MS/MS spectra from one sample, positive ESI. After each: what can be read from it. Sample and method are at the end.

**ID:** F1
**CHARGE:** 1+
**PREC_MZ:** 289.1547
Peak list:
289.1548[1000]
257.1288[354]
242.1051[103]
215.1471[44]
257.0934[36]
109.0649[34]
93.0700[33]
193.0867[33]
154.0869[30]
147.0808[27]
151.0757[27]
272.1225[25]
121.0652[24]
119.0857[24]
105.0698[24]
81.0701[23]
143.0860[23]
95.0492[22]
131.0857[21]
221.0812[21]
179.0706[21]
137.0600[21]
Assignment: The ion is C16H21N2O3+. Another ion of the same compound would help confirm this. Retention time: 4.2 min.
Peak assignments: 289.1548 C16H21N2O3+ (precursor) | 257.1288 C15H17N2O2+ loss of CH4O | 242.1051 C14H14N2O2+• | 193.0867 C11H13O3+ loss of C5H8N2 | 179.0706 C10H11O3+ loss of C6H10N2 | 154.0869 C8H12NO2+ loss of C8H9NO | 151.0757 C9H11O2+ loss of C7H10N2O | 147.0808 C10H11O+ loss of C6H10N2O2 | 143.0860 C11H11+ loss of C5H10N2O3 | 137.0600 C8H9O2+ loss of C8H12N2O | 131.0857 C10H11+ loss of C6H10N2O3 | 121.0652 C8H9O+ loss of C8H12N2O2 | 119.0857 C9H11+ loss of C7H10N2O3 | 109.0649 C7H9O+ loss of C9H12N2O2 | 105.0698 C8H9+ loss of C8H12N2O3 | 95.0492 C6H7O+ loss of C10H14N2O2 | 93.0700 C7H9+ loss of C9H12N2O3 | 81.0701 C6H9+

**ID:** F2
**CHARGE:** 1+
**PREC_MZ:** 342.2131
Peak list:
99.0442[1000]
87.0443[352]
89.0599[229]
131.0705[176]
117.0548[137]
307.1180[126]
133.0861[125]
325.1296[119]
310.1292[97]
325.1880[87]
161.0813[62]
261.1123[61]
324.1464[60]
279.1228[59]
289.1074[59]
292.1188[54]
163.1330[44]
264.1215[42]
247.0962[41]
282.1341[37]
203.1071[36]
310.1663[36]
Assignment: Ion C14H32NO8+, likely [M+NH4]+ of C14H28O8; structure open. Retention time: 4.2 min.
Peak assignments: 163.1330 C8H19O3+ loss of C6H13NO5 | 161.0813 C7H13O4+ loss of C7H19NO4 | 133.0861 C6H13O3+ | 131.0705 C6H11O3+ | 117.0548 C5H9O3+ | 99.0442 C5H7O2+ | 89.0599 C4H9O2+ | 87.0443 C4H7O2+
Candidates for C14H28O8 [M+NH4]+, with the chance of each: COC(=O)CCOCCOCCOCCOCCOCCO, p=23% | not listed, p=77%

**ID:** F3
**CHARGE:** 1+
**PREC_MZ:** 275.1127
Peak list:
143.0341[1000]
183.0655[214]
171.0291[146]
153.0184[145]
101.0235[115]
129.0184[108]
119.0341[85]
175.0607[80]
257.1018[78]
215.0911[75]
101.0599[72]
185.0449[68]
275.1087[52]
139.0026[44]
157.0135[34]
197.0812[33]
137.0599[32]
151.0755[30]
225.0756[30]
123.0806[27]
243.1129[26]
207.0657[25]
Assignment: Ion C12H19O7+, likely [M+H]+ of C12H18O7; structure open. Likely class: Carboxylic acids and derivatives. Retention time: 4.2 min.
Peak assignments: 257.1018 C12H17O6+ loss of H2O | 215.0911 C10H15O5+ loss of C2H4O2 | 185.0449 C8H9O5+ loss of C4H10O2 | 183.0655 C9H11O4+ loss of C3H8O3 | 175.0607 C7H11O5+ loss of C5H8O2 | 171.0291 C7H7O5+ loss of C5H12O2 | 143.0341 C6H7O4+ loss of C6H12O3 | 129.0184 C5H5O4+ loss of C7H14O3 | 119.0341 C4H7O4+ loss of C8H12O3 | 101.0599 C5H9O2+ loss of C7H10O5 | 101.0235 C4H5O3+ loss of C8H14O4

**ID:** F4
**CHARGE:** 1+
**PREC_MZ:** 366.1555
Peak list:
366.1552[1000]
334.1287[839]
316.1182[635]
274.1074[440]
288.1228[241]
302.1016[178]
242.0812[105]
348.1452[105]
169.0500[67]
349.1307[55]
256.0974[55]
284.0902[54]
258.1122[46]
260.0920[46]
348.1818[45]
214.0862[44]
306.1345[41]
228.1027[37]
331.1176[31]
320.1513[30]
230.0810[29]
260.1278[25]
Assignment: The ion is C18H24NO7+. Retention time: 4.2 min.
Peak assignments: 366.1552 C18H24NO7+ (precursor) | 348.1452 C18H22NO6+ loss of H2O | 334.1287 C17H20NO6+ loss of CH4O | 316.1182 C17H18NO5+ loss of CH6O2 | 306.1345 C16H20NO5+ loss of C2H4O2 | 302.1016 C16H16NO5+ loss of C2H8O2 | 288.1228 C16H18NO4+ loss of C2H6O3 | 274.1074 C15H16NO4+ loss of C3H8O3 | 260.0920 C14H14NO4+ loss of C4H10O3 | 258.1122 C15H16NO3+ loss of C3H8O4 | 256.0974 C15H14NO3+ loss of C3H10O4 | 228.1027 C14H14NO2+ loss of C4H10O5 | 214.0862 C13H12NO2+ loss of C5H12O5 | 169.0500 C8H9O4+ loss of C10H15NO3

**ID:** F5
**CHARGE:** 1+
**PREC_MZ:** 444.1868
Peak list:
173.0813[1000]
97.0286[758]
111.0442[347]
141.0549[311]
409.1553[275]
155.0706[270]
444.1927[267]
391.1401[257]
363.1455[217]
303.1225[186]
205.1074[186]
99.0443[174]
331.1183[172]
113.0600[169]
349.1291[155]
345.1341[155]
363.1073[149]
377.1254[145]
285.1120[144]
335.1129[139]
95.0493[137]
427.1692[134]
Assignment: Ion C20H30NO10+, likely [M+NH4]+ of C20H26O10; structure open. Retention time: 4.2 min.
Peak assignments: 391.1401 C20H23O8+ loss of 2 H2O + NH3 | 363.1455 C19H23O7+ loss of CH7NO3 | 363.1073 C18H19O8+ loss of C2H11NO2 | 349.1291 C18H21O7+ loss of C2H9NO3 | 345.1341 C19H21O6+ loss of CH9NO4 | 335.1129 C17H19O7+ loss of C3H11NO3 | 331.1183 C18H19O6+ loss of C2H11NO4 | 303.1225 C17H19O5+ loss of C3H11NO5 | 285.1120 C17H17O4+ loss of C3H13NO6 | 205.1074 C9H17O5+ | 173.0813 C8H13O4+ | 155.0706 C8H11O3+ | 141.0549 C7H9O3+ | 113.0600 C6H9O2+ | 111.0442 C6H7O2+ | 99.0443 C5H7O2+ | 97.0286 C5H5O2+ | 95.0493 C6H7O+

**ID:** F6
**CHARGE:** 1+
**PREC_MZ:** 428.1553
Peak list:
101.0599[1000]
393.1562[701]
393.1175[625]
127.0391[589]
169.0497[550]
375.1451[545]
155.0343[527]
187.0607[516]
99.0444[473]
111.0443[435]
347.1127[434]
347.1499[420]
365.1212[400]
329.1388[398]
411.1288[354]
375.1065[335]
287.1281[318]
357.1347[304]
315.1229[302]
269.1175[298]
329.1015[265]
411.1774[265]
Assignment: Ion C19H26NO10+, likely [M+NH4]+ of C19H22O10; structure open. Retention time: 4.2 min.
Peak assignments: 411.1288 C19H23O10+ loss of NH3 | 393.1175 C19H21O9+ loss of H2O + NH3 | 375.1065 C19H19O8+ loss of 2 H2O + NH3 | 347.1127 C18H19O7+ loss of CH7NO3 | 329.1015 C18H17O6+ loss of CH9NO4 | 315.1229 C18H19O5+ loss of CH7NO5 | 287.1281 C17H19O4+ loss of C2H7NO6 | 269.1175 C17H17O3+ loss of C2H9NO7 | 187.0607 C8H11O5+ | 169.0497 C8H9O4+ | 155.0343 C7H7O4+ | 127.0391 C6H7O3+ | 111.0443 C6H7O2+ | 101.0599 C5H9O2+ | 99.0444 C5H7O2+

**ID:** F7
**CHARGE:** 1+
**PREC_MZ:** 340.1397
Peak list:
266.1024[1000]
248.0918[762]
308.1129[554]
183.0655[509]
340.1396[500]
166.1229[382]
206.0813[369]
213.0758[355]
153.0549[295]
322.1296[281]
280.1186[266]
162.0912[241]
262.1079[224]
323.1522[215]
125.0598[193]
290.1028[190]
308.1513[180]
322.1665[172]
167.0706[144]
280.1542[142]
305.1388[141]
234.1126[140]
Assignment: The ion is C16H22NO7+. Retention time: 4.3 min.
Peak assignments: 340.1396 C16H22NO7+ (precursor) | 322.1296 C16H20NO6+ loss of H2O | 308.1129 C15H18NO6+ loss of CH4O | 290.1028 C15H16NO5+ loss of CH6O2 | 280.1186 C14H18NO5+ loss of C2H4O2 | 266.1024 C13H16NO5+ loss of C3H6O2 | 262.1079 C14H16NO4+ loss of C2H6O3 | 248.0918 C13H14NO4+ loss of C3H8O3 | 234.1126 C13H16NO3+ loss of C3H6O4 | 213.0758 C10H13O5+ loss of C6H9NO2 | 206.0813 C11H12NO3+ loss of C5H10O4 | 183.0655 C9H11O4+ loss of C7H11NO3 | 167.0706 C9H11O3+ loss of C7H11NO4 | 166.1229 C10H16NO+ loss of C6H6O6 | 162.0912 C10H12NO+ loss of C6H10O6 | 153.0549 C8H9O3+ loss of C8H13NO4 | 125.0598 C7H9O2+

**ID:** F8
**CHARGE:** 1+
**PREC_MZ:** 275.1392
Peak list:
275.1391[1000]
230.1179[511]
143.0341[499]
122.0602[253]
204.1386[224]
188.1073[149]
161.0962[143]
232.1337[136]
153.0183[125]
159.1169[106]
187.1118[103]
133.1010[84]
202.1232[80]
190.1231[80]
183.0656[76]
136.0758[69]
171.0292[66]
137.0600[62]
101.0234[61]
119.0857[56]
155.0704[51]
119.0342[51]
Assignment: The ion is C15H19N2O3+. Retention time: 4.3 min.
Peak assignments: 275.1391 C15H19N2O3+ (precursor) | 232.1337 C14H18NO2+ loss of HNCO | 230.1179 C14H16NO2+ loss of CH3NO | 204.1386 C13H18NO+ loss of C2HNO2 | 202.1232 C13H16NO+ loss of C2H3NO2 | 190.1231 C12H16NO+ loss of C3H3NO2 | 188.1073 C12H14NO+ loss of C3H5NO2 | 187.1118 C13H15O+ loss of C2H4N2O2 | 161.0962 C11H13O+ loss of C4H6N2O2 | 159.1169 C12H15+ loss of C3H4N2O3 | 155.0704 C8H11O3+ loss of C7H8N2 | 137.0600 C8H9O2+ loss of C7H10N2O | 136.0758 C8H10NO+ loss of C7H9NO2 | 133.1010 C10H13+ loss of C5H6N2O3 | 122.0602 C7H8NO+ loss of C8H11NO2 | 119.0857 C9H11+ loss of C6H8N2O3 | 101.0234 C4H5O3+ loss of C11H14N2

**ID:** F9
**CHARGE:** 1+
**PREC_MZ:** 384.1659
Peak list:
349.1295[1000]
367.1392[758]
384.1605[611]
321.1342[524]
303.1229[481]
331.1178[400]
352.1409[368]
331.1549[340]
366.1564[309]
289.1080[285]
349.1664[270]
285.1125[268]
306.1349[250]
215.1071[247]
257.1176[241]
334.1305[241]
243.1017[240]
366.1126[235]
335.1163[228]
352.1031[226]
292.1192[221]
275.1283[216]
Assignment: No annotation. Retention time: 4.3 min.

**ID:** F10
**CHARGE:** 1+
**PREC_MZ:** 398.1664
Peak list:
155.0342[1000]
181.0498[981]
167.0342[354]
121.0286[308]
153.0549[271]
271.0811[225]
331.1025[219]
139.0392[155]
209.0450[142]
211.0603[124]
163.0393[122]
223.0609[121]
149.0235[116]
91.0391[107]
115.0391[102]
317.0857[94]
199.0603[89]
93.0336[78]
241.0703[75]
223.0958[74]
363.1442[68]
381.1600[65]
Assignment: Ion C15H28NO11+, likely [M+NH4]+ of C15H24O11; structure open. Retention time: 4.3 min.
Peak assignments: 331.1025 C14H19O9+ loss of CH9NO2 | 271.0811 C12H15O7+ loss of C3H13NO4 | 223.0958 C12H15O4+ loss of C3H13NO7 | 211.0603 C10H11O5+ loss of C5H17NO6 | 209.0450 C10H9O5+ loss of C5H19NO6 | 199.0603 C9H11O5+ loss of C6H17NO6 | 181.0498 C9H9O4+ | 167.0342 C8H7O4+ | 163.0393 C9H7O3+ | 155.0342 C7H7O4+ | 153.0549 C8H9O3+ | 149.0235 C8H5O3+ | 139.0392 C7H7O3+ | 121.0286 C7H5O2+ | 115.0391 C5H7O3+ | 93.0336 C6H5O+ | 91.0391 C3H7O3+

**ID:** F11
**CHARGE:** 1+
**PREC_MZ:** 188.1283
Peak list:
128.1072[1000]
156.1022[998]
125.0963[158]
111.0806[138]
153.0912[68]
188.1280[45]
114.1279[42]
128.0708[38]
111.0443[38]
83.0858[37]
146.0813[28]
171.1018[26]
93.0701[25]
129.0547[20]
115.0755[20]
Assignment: The ion is C9H18NO3+. Retention time: 4.3 min.
Peak assignments: 188.1280 C9H18NO3+ (precursor) | 156.1022 C8H14NO2+ loss of CH4O | 153.0912 C9H13O2+ loss of H2O + NH3 | 128.1072 C7H14NO+ loss of C2H4O2 | 125.0963 C8H13O+ loss of CH5NO2 | 114.1279 C7H16N+ loss of C2H2O3 | 111.0806 C7H11O+ loss of C2H7NO2

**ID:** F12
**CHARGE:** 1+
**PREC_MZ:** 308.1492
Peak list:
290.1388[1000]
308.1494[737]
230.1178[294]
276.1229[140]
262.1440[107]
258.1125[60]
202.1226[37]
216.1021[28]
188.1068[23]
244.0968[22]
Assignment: Ion C16H22NO5+, likely [M+H]+ of C16H21NO5; structure open. Retention time: 4.3 min.
Peak assignments: 308.1494 C16H22NO5+ (precursor) | 290.1388 C16H20NO4+ loss of H2O | 276.1229 C15H18NO4+ loss of CH4O | 262.1440 C15H20NO3+ loss of CH2O2 | 258.1125 C15H16NO3+ loss of CH6O2 | 230.1178 C14H16NO2+ loss of C2H6O3

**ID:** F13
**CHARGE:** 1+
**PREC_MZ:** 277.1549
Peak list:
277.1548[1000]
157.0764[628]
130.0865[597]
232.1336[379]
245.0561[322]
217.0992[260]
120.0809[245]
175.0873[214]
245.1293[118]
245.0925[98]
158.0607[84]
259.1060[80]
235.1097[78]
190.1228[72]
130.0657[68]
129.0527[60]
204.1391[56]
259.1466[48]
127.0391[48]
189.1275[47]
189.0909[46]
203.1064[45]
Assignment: Best ion formula, uncertain: C15H21N2O3+. Retention time: 4.4 min.
Peak assignments: 277.1548 C15H21N2O3+ (precursor) | 245.1293 C14H17N2O2+ loss of CH4O | 232.1336 C14H18NO2+ loss of CH3NO | 204.1391 C13H18NO+ loss of C2H3NO2 | 203.1064 C13H15O2+ loss of C2H6N2O | 190.1228 C12H16NO+ loss of C3H5NO2 | 189.1275 C13H17O+ loss of C2H4N2O2 | 189.0909 C12H13O2+ loss of C3H8N2O | 175.0873 C10H11N2O+ loss of C5H10O2 | 158.0607 C10H8NO+ loss of C5H13NO2 | 157.0764 C10H9N2+ loss of C5H12O3 | 130.0865 C6H12NO2+ loss of C9H9NO | 130.0657 C9H8N+ loss of C6H13NO3 | 127.0391 C6H7O3+ loss of C9H14N2 | 120.0809 C8H10N+ loss of C7H11NO3

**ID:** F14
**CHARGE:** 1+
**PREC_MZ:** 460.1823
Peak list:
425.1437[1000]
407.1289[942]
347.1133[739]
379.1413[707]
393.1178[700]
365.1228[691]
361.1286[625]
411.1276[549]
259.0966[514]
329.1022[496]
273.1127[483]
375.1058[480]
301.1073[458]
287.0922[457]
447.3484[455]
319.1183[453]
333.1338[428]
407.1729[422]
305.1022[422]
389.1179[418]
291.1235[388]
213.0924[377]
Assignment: The ion is C20H30NO11+. Retention time: 4.4 min.
Peak assignments: 425.1437 C20H25O10+ loss of H2O + NH3 | 411.1276 C19H23O10+ loss of CH7NO | 393.1178 C19H21O9+ loss of CH9NO2 | 365.1228 C18H21O8+ loss of C2H9NO3 | 361.1286 C19H21O7+ loss of CH9NO4 | 347.1133 C18H19O7+ loss of C2H11NO4 | 333.1338 C18H21O6+ loss of C2H9NO5 | 329.1022 C18H17O6+ loss of C2H13NO5 | 319.1183 C17H19O6+ loss of C3H11NO5 | 301.1073 C17H17O5+ loss of C3H13NO6 | 291.1235 C16H19O5+ loss of C4H11NO6

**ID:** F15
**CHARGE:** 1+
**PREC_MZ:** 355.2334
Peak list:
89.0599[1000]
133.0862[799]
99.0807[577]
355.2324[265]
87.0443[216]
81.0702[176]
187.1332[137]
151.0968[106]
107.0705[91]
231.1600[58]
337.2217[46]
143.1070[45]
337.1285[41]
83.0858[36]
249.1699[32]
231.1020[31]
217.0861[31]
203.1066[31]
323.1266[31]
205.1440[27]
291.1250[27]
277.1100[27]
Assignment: Ion C16H35O8+, likely [M+H]+ of C16H34O8; structure open. Retention time: 4.4 min.
Peak assignments: 355.2324 C16H35O8+ (precursor) | 337.2217 C16H33O7+ loss of H2O | 187.1332 C10H19O3+ loss of C6H16O5 | 151.0968 C6H15O4+ | 143.1070 C8H15O2+ | 133.0862 C6H13O3+ | 107.0705 C4H11O3+ | 99.0807 C6H11O+ | 89.0599 C4H9O2+ | 87.0443 C4H7O2+ | 81.0702 C6H9+

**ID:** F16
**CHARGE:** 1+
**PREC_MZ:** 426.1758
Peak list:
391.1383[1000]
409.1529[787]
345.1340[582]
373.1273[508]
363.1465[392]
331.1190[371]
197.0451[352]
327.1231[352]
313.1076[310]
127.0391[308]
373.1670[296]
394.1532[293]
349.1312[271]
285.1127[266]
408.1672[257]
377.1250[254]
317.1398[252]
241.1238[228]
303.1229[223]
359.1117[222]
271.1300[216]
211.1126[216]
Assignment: The ion is C20H28NO9+. Retention time: 4.4 min.
Peak assignments: 408.1672 C20H26NO8+ loss of H2O | 391.1383 C20H23O8+ loss of H2O + NH3 | 377.1250 C19H21O8+ loss of CH7NO | 373.1273 C20H21O7+ loss of 2 H2O + NH3 | 359.1117 C19H19O7+ loss of CH9NO2 | 345.1340 C19H21O6+ loss of CH7NO3 | 331.1190 C18H19O6+ loss of C2H9NO3 | 327.1231 C19H19O5+ loss of CH9NO4 | 317.1398 C18H21O5+ loss of C2H7NO4 | 313.1076 C18H17O5+ loss of C2H11NO4 | 303.1229 C17H19O5+ loss of C3H9NO4 | 285.1127 C17H17O4+ loss of C3H11NO5 | 211.1126 C15H15O+ | 197.0451 C9H9O5+ | 127.0391 C6H7O3+

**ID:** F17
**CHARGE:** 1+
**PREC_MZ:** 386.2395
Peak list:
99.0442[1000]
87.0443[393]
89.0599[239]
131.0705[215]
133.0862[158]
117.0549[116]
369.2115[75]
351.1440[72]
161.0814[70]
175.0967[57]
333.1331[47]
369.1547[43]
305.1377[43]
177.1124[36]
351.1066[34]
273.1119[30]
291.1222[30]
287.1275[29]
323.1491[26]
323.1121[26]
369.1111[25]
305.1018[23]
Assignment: Ion C16H36NO9+, likely [M+NH4]+ of C16H32O9; structure open. Retention time: 4.5 min.
Peak assignments: 369.2115 C16H33O9+ loss of NH3 | 175.0967 C8H15O4+ | 161.0814 C7H13O4+ | 133.0862 C6H13O3+ | 131.0705 C6H11O3+ | 117.0549 C5H9O3+ | 99.0442 C5H7O2+ | 89.0599 C4H9O2+ | 87.0443 C4H7O2+
Candidates for C16H32O9 [M+NH4]+, with the chance of each: COC(=O)CCOCCOCCOCCOCCOCCOCCO, p=27% | not listed, p=73%

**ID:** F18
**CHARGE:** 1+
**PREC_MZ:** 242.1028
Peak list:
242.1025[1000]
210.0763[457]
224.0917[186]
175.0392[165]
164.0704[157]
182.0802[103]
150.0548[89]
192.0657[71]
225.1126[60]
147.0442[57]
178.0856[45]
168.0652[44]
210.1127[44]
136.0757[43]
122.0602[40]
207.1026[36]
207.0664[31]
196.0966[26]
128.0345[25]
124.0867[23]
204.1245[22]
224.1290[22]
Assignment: Ion C11H16NO5+, likely [M+H]+ of C11H15NO5; structure open. Retention time: 4.5 min.
Peak assignments: 242.1025 C11H16NO5+ (precursor) | 224.0917 C11H14NO4+ loss of H2O | 210.0763 C10H12NO4+ loss of CH4O | 196.0966 C10H14NO3+ loss of CH2O2 | 192.0657 C10H10NO3+ loss of CH6O2 | 178.0856 C10H12NO2+ loss of CH2O2 + H2O | 175.0392 C10H7O3+ loss of CH9NO2 | 168.0652 C8H10NO3+ loss of C3H6O2 | 164.0704 C9H10NO2+ loss of C2H6O3 | 150.0548 C8H8NO2+ loss of C3H8O3 | 147.0442 C9H7O2+ loss of C2H9NO3 | 136.0757 C8H10NO+ loss of C3H6O4 | 128.0345 C5H6NO3+ loss of C6H10O2 | 122.0602 C7H8NO+ loss of C4H8O4

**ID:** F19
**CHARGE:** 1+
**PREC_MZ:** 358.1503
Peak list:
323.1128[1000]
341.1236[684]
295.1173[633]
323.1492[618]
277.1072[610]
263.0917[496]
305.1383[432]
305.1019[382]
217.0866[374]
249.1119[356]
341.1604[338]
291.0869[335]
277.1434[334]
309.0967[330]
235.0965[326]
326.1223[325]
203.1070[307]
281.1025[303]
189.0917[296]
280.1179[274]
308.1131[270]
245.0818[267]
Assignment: The ion is C16H24NO8+. Retention time: 4.5 min.
Peak assignments: 341.1236 C16H21O8+ loss of NH3 | 323.1128 C16H19O7+ loss of H2O + NH3 | 309.0967 C15H17O7+ loss of CH7NO | 308.1131 C15H18NO6+ loss of CH6O2 | 305.1019 C16H17O6+ loss of 2 H2O + NH3 | 295.1173 C15H19O6+ loss of CH5NO2 | 291.0869 C15H15O6+ loss of CH9NO2 | 281.1025 C14H17O6+ loss of C2H7NO2 | 280.1179 C14H18NO5+ loss of C2H6O3 | 277.1072 C15H17O5+ loss of CH7NO3 | 263.0917 C14H15O5+ loss of C2H9NO3 | 249.1119 C14H17O4+ loss of C2H7NO4 | 245.0818 C14H13O4+ loss of C2H11NO4 | 235.0965 C13H15O4+ loss of C3H9NO4 | 217.0866 C13H13O3+ loss of C3H11NO5 | 203.1070 C13H15O2+ loss of C3H9NO6 | 189.0917 C12H13O2+ loss of C4H11NO6

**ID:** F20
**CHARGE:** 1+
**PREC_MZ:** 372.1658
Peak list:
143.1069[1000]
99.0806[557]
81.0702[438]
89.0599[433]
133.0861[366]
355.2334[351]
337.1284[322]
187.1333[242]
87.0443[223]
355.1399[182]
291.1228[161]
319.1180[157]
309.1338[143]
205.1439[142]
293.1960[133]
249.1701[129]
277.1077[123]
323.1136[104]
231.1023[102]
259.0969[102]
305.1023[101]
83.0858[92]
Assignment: Ion C17H26NO8+, likely [M+NH4]+ of C17H22O8; structure open. Retention time: 4.5 min.
Peak assignments: 355.1399 C17H23O8+ loss of NH3 | 337.1284 C17H21O7+ loss of H2O + NH3 | 323.1136 C16H19O7+ loss of CH7NO | 319.1180 C17H19O6+ loss of 2 H2O + NH3 | 309.1338 C16H21O6+ loss of CH5NO2 | 305.1023 C16H17O6+ loss of CH9NO2 | 291.1228 C16H19O5+ loss of CH7NO3 | 277.1077 C15H17O5+ loss of C2H9NO3 | 259.0969 C15H15O4+ loss of C2H11NO4 | 231.1023 C14H15O3+ loss of C3H11NO5 | 205.1439 C10H21O4+ loss of C7H5NO4 | 187.1333 C10H19O3+ loss of C7H7NO5 | 143.1069 C8H15O2+ | 133.0861 C6H13O3+ | 99.0806 C6H11O+ | 89.0599 C4H9O2+ | 87.0443 C4H7O2+ | 83.0858 C6H11+ | 81.0702 C6H9+
Candidates for C17H22O8 [M+NH4]+, with the chance of each: COC(=O)C1C2(C)C(=O)OC(O)C2(C)C2(O)CCC3(C)OC(=O)CC132, p=17% | not listed, p=83%

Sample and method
Species named by the depositors: Coral reef
Setting: coral reef, Mo'orea (mesocosm incubation)
Material: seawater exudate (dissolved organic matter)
Study: IIN - Coral Reef Metabolites Moorea
Tags: GNPS, iin, coral reef, Moorea
